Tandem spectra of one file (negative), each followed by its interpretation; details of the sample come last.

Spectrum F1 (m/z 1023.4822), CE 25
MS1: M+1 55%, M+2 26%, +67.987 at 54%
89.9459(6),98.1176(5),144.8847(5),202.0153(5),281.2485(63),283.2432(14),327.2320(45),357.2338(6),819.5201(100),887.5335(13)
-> Not annotated. Observed at 6.8 min.

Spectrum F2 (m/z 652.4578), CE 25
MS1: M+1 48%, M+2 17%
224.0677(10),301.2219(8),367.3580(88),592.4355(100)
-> Fragments are those of a lysophosphatidylcholine. Mass fits LPC 24:0, C32H66NO7P, as [M+HCOO]-. Observed at 6.9 min.
Peaks: 592.4355 C31H63NO7P- | 367.3580 C24H47O2-

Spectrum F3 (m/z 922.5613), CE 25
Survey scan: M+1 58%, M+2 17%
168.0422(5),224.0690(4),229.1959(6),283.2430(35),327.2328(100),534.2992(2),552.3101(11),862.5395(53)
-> Lipid: PC 22:6_22:6 (C52H80NO8P, [M+HCOO]-). Observed at 6.9 min.
Peaks: 862.5395 C51H77NO8P- | 327.2328 C22H31O2- | 283.2430 C21H31- | 229.1959 C17H25- | 168.0422 C4H11NO4P-

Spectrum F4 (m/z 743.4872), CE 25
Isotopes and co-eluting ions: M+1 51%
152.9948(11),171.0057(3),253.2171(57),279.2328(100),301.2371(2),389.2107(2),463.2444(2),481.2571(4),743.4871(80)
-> phosphatidylglycerol (or its isomer BMP); PG 16:1_18:2; C40H73O10P; [M-H]-. Double-bond positions are not determined. Observed at 7.0 min.
Peaks: 743.4871 C40H72O10P- (precursor) | 481.2571 C22H42O9P- | 279.2328 C18H31O2- | 253.2171 C16H29O2- | 152.9948 C3H6O5P-

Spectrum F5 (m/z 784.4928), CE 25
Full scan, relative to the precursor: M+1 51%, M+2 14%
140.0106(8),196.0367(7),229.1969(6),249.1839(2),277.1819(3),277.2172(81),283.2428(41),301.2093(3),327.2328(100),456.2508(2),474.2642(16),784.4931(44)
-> Head-group and chain ions give phosphatidylethanolamine: PE 18:3_22:6, C45H72NO8P, [M-H]-. Observed at 7.0 min.
Peaks: 784.4931 C45H71NO8P- (precursor) | 474.2642 C30H36NO4- | 327.2328 C22H31O2- | 283.2428 C21H31- | 277.2172 C18H29O2- | 229.1969 C17H25-

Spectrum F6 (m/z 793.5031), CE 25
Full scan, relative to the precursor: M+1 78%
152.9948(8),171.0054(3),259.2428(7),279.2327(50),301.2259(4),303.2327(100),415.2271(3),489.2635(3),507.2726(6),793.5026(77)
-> Fragments are those of a phosphatidylglycerol (or its isomer BMP). Mass fits PG 18:2_20:4, C44H75O10P, as [M-H]-. Observed at 7.0 min.
Peaks: 793.5026 C44H74O10P- (precursor) | 507.2726 C24H44O9P- | 303.2327 C20H31O2- | 279.2327 C18H31O2- | 259.2428 C19H31- | 152.9948 C3H6O5P-

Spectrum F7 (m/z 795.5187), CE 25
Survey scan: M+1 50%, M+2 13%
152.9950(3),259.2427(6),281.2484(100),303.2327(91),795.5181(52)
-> phosphatidylglycerol (or its isomer BMP); PG 18:1_20:4; C44H77O10P; [M-H]-. Chain lengths come from the fragments; sn-positions and double-bond positions are open. Observed at 7.1 min.
Peaks: 795.5181 C44H76O10P- (precursor) | 303.2327 C20H31O2- | 281.2484 C18H33O2- | 259.2427 C19H31-

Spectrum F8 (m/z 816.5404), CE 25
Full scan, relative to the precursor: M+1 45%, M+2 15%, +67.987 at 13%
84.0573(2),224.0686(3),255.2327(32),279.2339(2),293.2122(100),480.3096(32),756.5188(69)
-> Ion C43H79NO11P-, likely [M+HCOO]- of C42H78NO9P; structure open. Class: Glycerophospholipids. Observed at 7.1 min.
Peaks: 756.5188 C41H75NO9P- | 480.3096 C23H47NO7P- | 293.2122 C18H29O3- | 255.2327 C16H31O2-

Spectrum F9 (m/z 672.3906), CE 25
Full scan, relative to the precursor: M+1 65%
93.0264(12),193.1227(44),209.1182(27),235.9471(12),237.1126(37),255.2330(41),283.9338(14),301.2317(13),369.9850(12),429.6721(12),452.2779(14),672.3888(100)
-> No annotation. Observed at 7.2 min.

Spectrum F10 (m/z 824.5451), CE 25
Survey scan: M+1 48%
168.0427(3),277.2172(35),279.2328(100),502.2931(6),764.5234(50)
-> phosphatidylcholine; PC 18:2_18:3; C44H78NO8P; [M+HCOO]-. Double-bond positions are not determined. Observed at 7.2 min.
Peaks: 764.5234 C43H75NO8P- | 502.2931 C25H45NO7P- | 279.2328 C18H31O2- | 277.2172 C18H29O2-

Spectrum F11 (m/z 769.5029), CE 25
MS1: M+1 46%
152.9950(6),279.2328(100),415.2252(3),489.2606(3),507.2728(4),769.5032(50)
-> Lipid: PG 18:2_18:2 (C42H75O10P, [M-H]-). Observed at 7.2 min.
Peaks: 769.5032 C42H74O10P- (precursor) | 279.2328 C18H31O2- | 152.9950 C3H6O5P-

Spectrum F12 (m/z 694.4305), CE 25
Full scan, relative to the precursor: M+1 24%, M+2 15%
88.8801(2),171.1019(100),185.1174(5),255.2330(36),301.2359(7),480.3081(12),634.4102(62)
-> Lipid PC 25:1;O (C33H64NO9P, [M+HCOO]-); chains and positions are not fixed. Observed at 7.2 min.
Peaks: 634.4102 C32H61NO9P- | 480.3081 C23H47NO7P- | 255.2330 C16H31O2- | 185.1174 C10H17O3- | 171.1019 C9H15O3-

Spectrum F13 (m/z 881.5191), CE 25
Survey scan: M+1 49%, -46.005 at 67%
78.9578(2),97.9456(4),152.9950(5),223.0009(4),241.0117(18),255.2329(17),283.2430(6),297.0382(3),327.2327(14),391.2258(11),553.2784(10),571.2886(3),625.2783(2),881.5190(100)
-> PI 16:0_22:6, C47H79O13P, [M-H]-; phosphatidylinositol by its class-specific fragments. Observed at 7.2 min.
Peaks: 881.5190 C47H78O13P- (precursor) | 625.2783 C31H46O11P- | 571.2886 C25H48O12P- | 553.2784 C25H46O11P- | 391.2258 C19H36O6P- | 327.2327 C22H31O2- | 297.0382 C9H14O9P- | 283.2430 C21H31- | 255.2329 C16H31O2- | 241.0117 C6H10O8P- | 223.0009 C6H8O7P- | 152.9950 C3H6O5P-

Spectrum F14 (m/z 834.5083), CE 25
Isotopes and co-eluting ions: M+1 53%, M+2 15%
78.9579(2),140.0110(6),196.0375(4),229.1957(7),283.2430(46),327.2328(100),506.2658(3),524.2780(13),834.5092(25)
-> Head-group and chain ions give phosphatidylethanolamine: PE 22:6_22:6, C49H74NO8P, [M-H]-. Observed at 7.2 min.
Peaks: 834.5092 C49H73NO8P- (precursor) | 524.2780 C27H43NO7P- | 327.2328 C22H31O2- | 283.2430 C21H31- | 229.1957 C17H25- | 196.0375 C5H11NO5P- | 140.0110 C2H7NO4P-

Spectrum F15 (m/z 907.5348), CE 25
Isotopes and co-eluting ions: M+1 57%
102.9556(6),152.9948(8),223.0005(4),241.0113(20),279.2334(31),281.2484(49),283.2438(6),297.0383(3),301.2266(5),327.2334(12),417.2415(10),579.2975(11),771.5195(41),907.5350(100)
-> Lipid: PI 18:1_22:6 (C49H81O13P, [M-H]-). Chain lengths come from the fragments; sn-positions and double-bond positions are open. Observed at 7.3 min.
Peaks: 907.5350 C49H80O13P- (precursor) | 771.5195 C42H76O10P- | 417.2415 C21H38O6P- | 327.2334 C22H31O2- | 297.0383 C9H14O9P- | 283.2438 C21H31- | 281.2484 C18H33O2- | 279.2334 C18H31O2- | 241.0113 C6H10O8P- | 223.0005 C6H8O7P- | 152.9948 C3H6O5P-

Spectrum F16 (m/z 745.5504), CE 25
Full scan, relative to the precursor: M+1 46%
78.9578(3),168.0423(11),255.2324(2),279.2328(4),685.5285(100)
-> Fragments are those of a sphingomyelin. Mass fits SM 34:2;O2, C39H77N2O6P, as [M+HCOO]-. Observed at 7.3 min.
Peaks: 685.5285 C38H74N2O6P- | 279.2328 C18H31O2- | 168.0423 C4H11NO4P-

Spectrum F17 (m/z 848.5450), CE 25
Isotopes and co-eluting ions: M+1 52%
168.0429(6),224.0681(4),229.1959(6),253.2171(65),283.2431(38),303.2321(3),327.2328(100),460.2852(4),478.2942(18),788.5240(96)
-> [M+HCOO]- of PC 16:1_22:6, C46H78NO8P (rule-based lipid annotation). Double-bond positions are not determined. Observed at 7.3 min.
Peaks: 788.5240 C45H75NO8P- | 478.2942 C23H45NO7P- | 327.2328 C22H31O2- | 283.2431 C21H31- | 253.2171 C16H29O2- | 229.1959 C17H25- | 168.0429 C4H11NO4P-

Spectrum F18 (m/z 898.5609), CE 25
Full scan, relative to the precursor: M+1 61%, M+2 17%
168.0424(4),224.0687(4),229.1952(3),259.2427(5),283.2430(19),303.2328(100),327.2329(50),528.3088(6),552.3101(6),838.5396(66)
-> Level 3: PC 20:4_22:6 | C50H80NO8P | [M+HCOO]-. Observed at 7.3 min.
Peaks: 838.5396 C49H77NO8P- | 552.3101 C29H47NO7P- | 528.3088 C27H47NO7P- | 327.2329 C22H31O2- | 303.2328 C20H31O2- | 283.2430 C21H31- | 259.2427 C19H31- | 224.0687 C7H15NO5P- | 168.0424 C4H11NO4P-

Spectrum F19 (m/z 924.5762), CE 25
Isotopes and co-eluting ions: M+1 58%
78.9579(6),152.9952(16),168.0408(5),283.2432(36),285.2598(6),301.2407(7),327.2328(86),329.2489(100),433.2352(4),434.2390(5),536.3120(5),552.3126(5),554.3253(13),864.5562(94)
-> PC 22:5_22:6, C52H82NO8P, [M+HCOO]-; phosphatidylcholine by its class-specific fragments. Observed at 7.3 min.
Peaks: 864.5562 C51H79NO8P- | 554.3253 C29H49NO7P- | 433.2352 C21H38O7P- | 329.2489 C22H33O2- | 327.2328 C22H31O2- | 283.2432 C21H31- | 152.9952 C3H6O5P-

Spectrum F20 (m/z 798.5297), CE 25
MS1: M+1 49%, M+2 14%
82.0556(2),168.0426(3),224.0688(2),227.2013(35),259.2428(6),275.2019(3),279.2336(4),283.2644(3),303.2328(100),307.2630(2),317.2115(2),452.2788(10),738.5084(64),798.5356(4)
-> [M+HCOO]- of PC 14:0_20:4, C42H76NO8P (rule-based lipid annotation). Observed at 7.4 min.
Peaks: 798.5356 C43H77NO10P- (precursor) | 738.5084 C41H73NO8P- | 452.2788 C21H43NO7P- | 303.2328 C20H31O2- | 279.2336 C18H31O2- | 259.2428 C19H31- | 227.2013 C14H27O2-

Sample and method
Mass spectrometer: Thermo Q Exactive Plus Orbitrap
Study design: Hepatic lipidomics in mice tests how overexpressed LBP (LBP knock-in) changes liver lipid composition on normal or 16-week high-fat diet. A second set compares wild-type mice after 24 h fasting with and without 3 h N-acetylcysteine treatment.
Run type: pooled QC
Method: negative mode, reversed phase C18
Run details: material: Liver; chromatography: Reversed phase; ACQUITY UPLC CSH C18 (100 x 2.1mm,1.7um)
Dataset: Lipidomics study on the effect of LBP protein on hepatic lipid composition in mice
